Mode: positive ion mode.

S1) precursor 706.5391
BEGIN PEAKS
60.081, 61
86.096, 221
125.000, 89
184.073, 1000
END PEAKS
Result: [M+H]+ of PC 30:0, C38H76NO8P (rule-based lipid annotation).
Peaks: 60.081 C3H10N+; 86.096 C5H12N+; 125.000 C2H6O4P+; 184.073 C5H15NO4P+

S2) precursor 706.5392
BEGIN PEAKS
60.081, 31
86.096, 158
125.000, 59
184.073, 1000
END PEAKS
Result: PC 30:0, C38H76NO8P, [M+H]+; phosphatidylcholine by its class-specific fragments.
Peaks: 86.096 C5H12N+; 125.000 C2H6O4P+; 184.073 C5H15NO4P+

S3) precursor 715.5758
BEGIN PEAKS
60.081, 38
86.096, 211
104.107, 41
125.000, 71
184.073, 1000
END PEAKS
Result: Level 3: SM 35:2;O2 | C40H79N2O6P | [M+H]+.
Peaks: 86.096 C5H12N+; 104.107 C5H14NO+; 125.000 C2H6O4P+; 184.073 C5H15NO4P+

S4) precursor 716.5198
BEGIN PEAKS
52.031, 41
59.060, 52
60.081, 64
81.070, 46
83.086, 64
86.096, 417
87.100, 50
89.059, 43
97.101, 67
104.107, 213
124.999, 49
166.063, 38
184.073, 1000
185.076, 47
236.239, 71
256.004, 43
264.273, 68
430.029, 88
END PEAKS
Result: The ion is best explained as C39H75NO8P+.
Peaks: 60.081 C3H10N+; 81.070 C6H9+; 83.086 C6H11+; 86.096 C5H12N+; 97.101 C7H13+; 104.107 C5H14NO+; 124.999 C2H6O4P+; 184.073 C5H15NO4P+

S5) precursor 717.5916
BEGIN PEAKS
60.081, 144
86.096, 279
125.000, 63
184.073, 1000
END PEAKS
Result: [M+H]+ of SM 35:1;O2, C40H81N2O6P (rule-based lipid annotation). Sum composition; the individual chains are not resolved.
Peaks: 60.081 C3H10N+; 86.096 C5H12N+; 125.000 C2H6O4P+; 184.073 C5H15NO4P+

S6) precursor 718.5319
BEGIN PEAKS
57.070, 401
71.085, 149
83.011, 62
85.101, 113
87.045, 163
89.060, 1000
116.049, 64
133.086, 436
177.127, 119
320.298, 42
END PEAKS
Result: Likely formula C35H72O13 ([M+NH4]+, ion C35H76NO13+). Class: Organooxygen compounds.
Chance of each structure for C35H72O13 [M+NH4]+: 0.48 CCCCCCCCCCCOCCOCCOCCOCCOCCOCCOCCOCCOCCOCCOCCOCCO; 0.52 something else
Peaks: 57.070 C4H9+; 71.085 C5H11+; 85.101 C6H13+; 87.045 C4H7O2+; 89.060 C4H9O2+; 133.086 C6H13O3+; 177.127 C12H17O+

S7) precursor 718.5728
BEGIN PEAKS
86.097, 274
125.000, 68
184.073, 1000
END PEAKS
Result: [M+H]+ of PC O-32:1, C40H80NO7P (rule-based lipid annotation). Only the total of carbons and double bonds is known.
Peaks: 86.097 C5H12N+; 125.000 C2H6O4P+; 184.073 C5H15NO4P+

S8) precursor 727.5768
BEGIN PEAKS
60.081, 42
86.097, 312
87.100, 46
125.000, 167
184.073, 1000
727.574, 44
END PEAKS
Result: [M+H]+ of SM 36:3;O2, C41H79N2O6P (rule-based lipid annotation).
Peaks: 60.081 C3H10N+; 86.097 C5H12N+; 125.000 C2H6O4P+; 184.073 C5H15NO4P+; 727.574 precursor

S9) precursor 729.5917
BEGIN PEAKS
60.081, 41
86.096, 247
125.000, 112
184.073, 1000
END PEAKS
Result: SM 36:2;O2, C41H81N2O6P, [M+H]+; sphingomyelin by its class-specific fragments. Only the total of carbons and double bonds is known.
Peaks: 60.081 C3H10N+; 86.096 C5H12N+; 125.000 C2H6O4P+; 184.073 C5H15NO4P+

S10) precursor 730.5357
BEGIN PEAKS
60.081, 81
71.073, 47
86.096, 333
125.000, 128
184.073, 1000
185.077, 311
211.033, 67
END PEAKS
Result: Level 3: PC 32:2 | C40H76NO8P | [M+H]+.
Peaks: 60.081 C3H10N+; 86.096 C5H12N+; 125.000 C2H6O4P+; 184.073 C5H15NO4P+

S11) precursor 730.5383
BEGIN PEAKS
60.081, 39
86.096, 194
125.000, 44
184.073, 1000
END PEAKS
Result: Lipid: PC 32:2 (C40H76NO8P, [M+H]+).
Peaks: 86.096 C5H12N+; 125.000 C2H6O4P+; 184.073 C5H15NO4P+

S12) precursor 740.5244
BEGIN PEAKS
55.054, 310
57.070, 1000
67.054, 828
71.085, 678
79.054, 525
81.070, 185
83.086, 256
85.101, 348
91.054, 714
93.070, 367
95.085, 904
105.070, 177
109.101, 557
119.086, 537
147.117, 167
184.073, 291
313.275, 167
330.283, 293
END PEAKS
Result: Likely formula C41H74NO8P ([M+H]+, ion C41H75NO8P+). Class: Glycerophospholipids.
Peaks: 55.054 C4H7+; 57.070 C4H9+; 67.054 C5H7+; 71.085 C5H11+; 79.054 C6H7+; 81.070 C6H9+; 83.086 C6H11+; 85.101 C6H13+; 91.054 C7H7+; 93.070 C7H9+; 95.085 C7H11+; 105.070 C8H9+; 109.101 C8H13+; 119.086 C9H11+; 147.117 C11H15+; 184.073 C5H15NO4P+; 313.275 C19H37O3+

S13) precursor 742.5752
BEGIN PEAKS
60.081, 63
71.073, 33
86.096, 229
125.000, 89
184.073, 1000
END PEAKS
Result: ether phosphatidylcholine; PC O-34:3; C42H80NO7P; [M+H]+.
Peaks: 60.081 C3H10N+; 86.096 C5H12N+; 125.000 C2H6O4P+; 184.073 C5H15NO4P+

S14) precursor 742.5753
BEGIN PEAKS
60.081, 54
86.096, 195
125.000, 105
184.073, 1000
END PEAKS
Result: ether phosphatidylcholine; PC O-34:3; C42H80NO7P; [M+H]+.
Peaks: 60.081 C3H10N+; 86.096 C5H12N+; 125.000 C2H6O4P+; 184.073 C5H15NO4P+

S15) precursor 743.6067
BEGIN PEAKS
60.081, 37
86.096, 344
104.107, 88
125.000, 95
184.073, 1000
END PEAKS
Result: SM 37:2;O2, C42H83N2O6P, [M+H]+; sphingomyelin by its class-specific fragments. Only the total of carbons and double bonds is known.
Peaks: 86.096 C5H12N+; 104.107 C5H14NO+; 125.000 C2H6O4P+; 184.073 C5H15NO4P+

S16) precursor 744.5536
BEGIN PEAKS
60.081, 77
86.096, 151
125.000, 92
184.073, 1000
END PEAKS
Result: Ion formula C41H79NO8P+; adduct and structure open. Class: Glycerophospholipids.
Peaks: 60.081 C3H10N+; 86.096 C5H12N+; 125.000 C2H6O4P+; 184.073 C5H15NO4P+

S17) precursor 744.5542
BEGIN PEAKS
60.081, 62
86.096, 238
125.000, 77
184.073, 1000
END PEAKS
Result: Ion formula C41H79NO8P+; adduct and structure open.
Peaks: 60.081 C3H10N+; 86.096 C5H12N+; 125.000 C2H6O4P+; 184.073 C5H15NO4P+

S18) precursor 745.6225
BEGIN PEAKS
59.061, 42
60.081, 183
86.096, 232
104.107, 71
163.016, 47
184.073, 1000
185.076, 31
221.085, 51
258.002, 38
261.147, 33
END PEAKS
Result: Fragments are those of a sphingomyelin. Mass fits SM 37:1;O2, C42H85N2O6P, as [M+H]+. Only the total of carbons and double bonds is known.
Peaks: 59.061 C2H7N2+; 60.081 C3H10N+; 86.096 C5H12N+; 104.107 C5H14NO+; 163.016 C5H8O4P+; 184.073 C5H15NO4P+

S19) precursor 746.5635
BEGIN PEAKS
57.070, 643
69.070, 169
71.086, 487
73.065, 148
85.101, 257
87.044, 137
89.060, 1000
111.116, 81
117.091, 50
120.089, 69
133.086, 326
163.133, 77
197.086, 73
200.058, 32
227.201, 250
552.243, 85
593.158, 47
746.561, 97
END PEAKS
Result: Likely formula C37H76O13 ([M+NH4]+, ion C37H80NO13+). Class: Organooxygen compounds.
Chance of each structure for C37H76O13 [M+NH4]+: 0.30 CCCCCCCCCCCCCOCCOCCOCCOCCOCCOCCOCCOCCOCCOCCOCCOCCO; 0.06 CC(C)CCCCCCCCCCOCCOCCOCCOCCOCCOCCOCCOCCOCCOCCOCCOCCO; 0.64 something else
Peaks: 57.070 C4H9+; 69.070 C5H9+; 71.086 C5H11+; 73.065 C4H9O+; 85.101 C6H13+; 87.044 C4H7O2+; 89.060 C4H9O2+; 111.116 C8H15+; 117.091 C6H13O2+; 133.086 C6H13O3+; 163.133 C8H19O3+; 227.201 C14H27O2+; 746.561 precursor

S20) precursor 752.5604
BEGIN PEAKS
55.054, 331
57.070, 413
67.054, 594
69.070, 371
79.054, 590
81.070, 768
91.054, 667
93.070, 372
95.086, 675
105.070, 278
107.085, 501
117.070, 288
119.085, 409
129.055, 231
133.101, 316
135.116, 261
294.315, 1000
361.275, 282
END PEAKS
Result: Ion formula C43H79NO7P+; adduct and structure open.
Peaks: 55.054 C4H7+; 57.070 C4H9+; 67.054 C5H7+; 69.070 C5H9+; 79.054 C6H7+; 81.070 C6H9+; 91.054 C7H7+; 93.070 C7H9+; 95.086 C7H11+; 105.070 C8H9+; 107.085 C8H11+; 117.070 C9H9+; 119.085 C9H11+; 129.055 C6H9O3+; 133.101 C10H13+; 135.116 C10H15+; 294.315 C20H40N+; 361.275 C23H37O3+

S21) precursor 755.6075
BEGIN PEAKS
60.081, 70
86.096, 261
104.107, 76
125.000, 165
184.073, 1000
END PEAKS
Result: SM 38:3;O2, C43H83N2O6P, [M+H]+; sphingomyelin by its class-specific fragments. Only the total of carbons and double bonds is known.
Peaks: 60.081 C3H10N+; 86.096 C5H12N+; 104.107 C5H14NO+; 125.000 C2H6O4P+; 184.073 C5H15NO4P+

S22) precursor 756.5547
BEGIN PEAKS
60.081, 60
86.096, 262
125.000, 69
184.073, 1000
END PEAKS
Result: phosphatidylcholine; PC 34:3; C42H78NO8P; [M+H]+.
Peaks: 60.081 C3H10N+; 86.096 C5H12N+; 125.000 C2H6O4P+; 184.073 C5H15NO4P+

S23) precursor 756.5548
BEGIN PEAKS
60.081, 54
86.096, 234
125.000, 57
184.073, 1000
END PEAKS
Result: Lipid: PC 34:3 (C42H78NO8P, [M+H]+).
Peaks: 60.081 C3H10N+; 86.096 C5H12N+; 125.000 C2H6O4P+; 184.073 C5H15NO4P+

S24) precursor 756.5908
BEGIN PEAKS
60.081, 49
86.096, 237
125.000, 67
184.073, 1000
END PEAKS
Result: Ion formula C43H83NO7P+; adduct and structure open.
Peaks: 60.081 C3H10N+; 86.096 C5H12N+; 125.000 C2H6O4P+; 184.073 C5H15NO4P+

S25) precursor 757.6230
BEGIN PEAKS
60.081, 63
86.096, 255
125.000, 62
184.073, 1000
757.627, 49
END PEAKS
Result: Fragments are those of a sphingomyelin. Mass fits SM 38:2;O2, C43H85N2O6P, as [M+H]+.
Peaks: 60.081 C3H10N+; 86.096 C5H12N+; 125.000 C2H6O4P+; 184.073 C5H15NO4P+; 757.627 precursor

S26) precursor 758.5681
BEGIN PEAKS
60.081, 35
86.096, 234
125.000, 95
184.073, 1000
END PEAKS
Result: phosphatidylcholine; PC 34:2; C42H80NO8P; [M+H]+.
Peaks: 86.096 C5H12N+; 125.000 C2H6O4P+; 184.073 C5H15NO4P+

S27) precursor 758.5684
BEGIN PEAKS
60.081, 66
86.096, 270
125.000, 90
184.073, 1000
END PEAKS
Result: phosphatidylcholine; PC 34:2; C42H80NO8P; [M+H]+.
Peaks: 60.081 C3H10N+; 86.096 C5H12N+; 125.000 C2H6O4P+; 184.073 C5H15NO4P+

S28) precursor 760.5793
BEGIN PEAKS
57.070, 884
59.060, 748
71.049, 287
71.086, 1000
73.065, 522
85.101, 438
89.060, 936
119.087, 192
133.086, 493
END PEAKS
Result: Likely formula C38H78O13 ([M+NH4]+, ion C38H82NO13+).
Chance of each structure for C38H78O13 [M+NH4]+: 0.46 CCCCCCCCCCCCCCOCCOCCOCCOCCOCCOCCOCCOCCOCCOCCOCCOCCO; 0.04 CCCCCCCCCCCCOCCOCCOCCOCCOCCOCCOCCOCCOCCOCCOCCOCCOCC; 0.50 something else
Peaks: 57.070 C4H9+; 71.049 C4H7O+; 71.086 C5H11+; 73.065 C4H9O+; 85.101 C6H13+; 89.060 C4H9O2+; 133.086 C6H13O3+

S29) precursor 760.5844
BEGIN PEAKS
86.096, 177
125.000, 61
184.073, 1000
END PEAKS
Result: Lipid: PC 34:1 (C42H82NO8P, [M+H]+). Only the total of carbons and double bonds is known.
Peaks: 86.096 C5H12N+; 125.000 C2H6O4P+; 184.073 C5H15NO4P+
